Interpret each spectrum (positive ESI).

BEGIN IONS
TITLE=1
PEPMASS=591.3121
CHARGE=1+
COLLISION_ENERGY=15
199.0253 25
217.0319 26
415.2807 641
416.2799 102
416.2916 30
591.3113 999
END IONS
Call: [M+Na]+ of C30H48O10; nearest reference CC(CCC(=O)O)C1CCC2C3CCC4CC(OC5OC(C(=O)O)C(O)C(O)C5O)CCC4(C)C3CC(O)C12C, or a close isomer. RT 439 s.
Annotated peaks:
199.0253: C8H7O6+
217.0319: C6H10NaO7+
415.2807: C24H40NaO4+
591.3113: C30H48NaO10+ (precursor)

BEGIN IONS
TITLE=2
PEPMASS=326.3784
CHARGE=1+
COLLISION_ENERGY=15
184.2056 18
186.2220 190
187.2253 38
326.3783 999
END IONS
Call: [M]+ of C22H48N: Didecyl-dimethylammonium, CCCCCCCCCC[N+](C)(C)CCCCCCCCCC, or an isomer much like it. Class: Organonitrogen compounds. (p = 0.96). RT 497 s.
Ranked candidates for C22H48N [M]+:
Didecyl-dimethylammonium, CCCCCCCCCC[N+](C)(C)CCCCCCCCCC (96%)
none of these (4%)
Annotated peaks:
184.2056: C12H26N+
186.2220: C12H28N+
326.3783: C22H48N+ (precursor)

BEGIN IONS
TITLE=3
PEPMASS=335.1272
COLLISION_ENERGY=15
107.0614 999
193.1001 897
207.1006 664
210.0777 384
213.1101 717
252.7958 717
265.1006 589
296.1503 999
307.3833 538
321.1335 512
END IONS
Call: No confident match or formula. RT 680 s.

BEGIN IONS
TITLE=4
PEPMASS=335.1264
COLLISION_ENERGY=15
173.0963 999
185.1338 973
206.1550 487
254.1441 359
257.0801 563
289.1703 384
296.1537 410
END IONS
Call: No annotation. RT 704 s.

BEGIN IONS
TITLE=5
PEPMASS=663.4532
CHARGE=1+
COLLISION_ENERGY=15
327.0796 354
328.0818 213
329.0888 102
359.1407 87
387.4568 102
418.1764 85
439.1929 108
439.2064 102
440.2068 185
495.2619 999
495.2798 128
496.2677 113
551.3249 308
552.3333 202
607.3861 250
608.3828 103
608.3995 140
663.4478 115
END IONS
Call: The ion is C42H64O4P+. Class: Organic phosphoric acids and derivatives. (p = 0.98). RT 733 s.
Ranked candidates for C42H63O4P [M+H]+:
Tris(2,4-di-tert-butylphenyl)phosphate, CC(C)(C)c1ccc(OP(=O)(Oc2ccc(C(C)(C)C)cc2C(C)(C)C)Oc2ccc(C(C)(C)C)cc2C(C)(C)C)c(C(C)(C)C)c1 (31%)
tris(2,6-ditert-butylphenyl) phosphate, CC(C)(C)c1cccc(C(C)(C)C)c1OP(=O)(Oc1c(C(C)(C)C)cccc1C(C)(C)C)Oc1c(C(C)(C)C)cccc1C(C)(C)C (8%)
tris(2,5-ditert-butylphenyl) phosphate, CC(C)(C)c1ccc(C(C)(C)C)c(OP(=O)(Oc2cc(C(C)(C)C)ccc2C(C)(C)C)Oc2cc(C(C)(C)C)ccc2C(C)(C)C)c1 (4%)
tris(2,3-ditert-butylphenyl) phosphate, CC(C)(C)c1cccc(OP(=O)(Oc2cccc(C(C)(C)C)c2C(C)(C)C)Oc2cccc(C(C)(C)C)c2C(C)(C)C)c1C(C)(C)C (3%)
none of these (54%)
Annotated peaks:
439.2064: C26H32O4P+
495.2619: C30H40O4P+
551.3249: C34H48O4P+
663.4478: C42H64O4P+ (precursor)

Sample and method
Mass spectrometer: Waters SYNAPT G2-S
